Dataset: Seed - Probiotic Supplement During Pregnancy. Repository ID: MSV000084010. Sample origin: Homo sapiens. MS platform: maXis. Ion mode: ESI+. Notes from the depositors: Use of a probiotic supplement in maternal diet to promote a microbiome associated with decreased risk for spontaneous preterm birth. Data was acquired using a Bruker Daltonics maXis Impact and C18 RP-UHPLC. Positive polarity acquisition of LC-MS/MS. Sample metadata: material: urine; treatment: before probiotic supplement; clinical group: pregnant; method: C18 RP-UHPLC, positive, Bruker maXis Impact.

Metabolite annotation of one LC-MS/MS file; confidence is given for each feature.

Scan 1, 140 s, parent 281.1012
- dominant, >30%: 136.0627, 162.0423 [C6H4N5O+]
- intermediate, 5-30%: 84.0808 [C5H10N+], 137.0646, 206.1518
- minor, <5%: 119.0364 [C5H3N4+], 120.0813, 149.0263, 183.1500
Annotation?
Likely formula C10H12N6O4 ([M+H]+, ion C10H13N6O4+).

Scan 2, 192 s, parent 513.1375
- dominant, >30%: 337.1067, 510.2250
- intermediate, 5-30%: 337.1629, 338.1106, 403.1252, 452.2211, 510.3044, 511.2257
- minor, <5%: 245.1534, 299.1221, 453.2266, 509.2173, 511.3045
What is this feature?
No confident match or formula.

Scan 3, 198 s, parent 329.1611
- dominant, >30%: 85.0288 [C4H5O2+], 105.0703 [C8H9+], 107.0861 [C8H11+], 109.1012 [C8H13+], 119.0869 [C9H11+], 131.0870 [C10H11+], 133.1024 [C10H13+], 145.1025 [C11H13+], 147.1174 [C11H15+], 159.1180 [C12H15+], 177.1301 [C12H17O+]
- intermediate, 5-30%: 135.1179 [C10H15+], 175.1120 [C12H15O+], 201.1276 [C14H17O+]
Annotation?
Composition C16H25O7+; not identified further.

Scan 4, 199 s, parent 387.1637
- dominant, >30%: 211.1317 [C10H20NaO3+], 387.1632 [C16H28NaO9+ (precursor)]
- intermediate, 5-30%: 193.1219 [C10H18NaO2+], 212.1355, 217.0341
- minor, <5%: 107.0866, 199.0230, 369.1544
Best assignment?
Likely formula C16H28O9 ([M+Na]+, ion C16H28NaO9+).

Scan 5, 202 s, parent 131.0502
- dominant, >30%: 77.0392 [C6H5+ (loss of C3H2O)], 103.0549 [C8H7+ (loss of CO)]
- intermediate, 5-30%: 78.0418, 81.0347 [C5H5O+ (loss of C4H2)], 95.0493, 102.0470, 104.0585, 105.0452, 128.0513
- minor, <5%: 101.0359, 131.0503 [C9H7O+ (precursor)]
Which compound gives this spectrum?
Composition C9H7O+; not identified further.
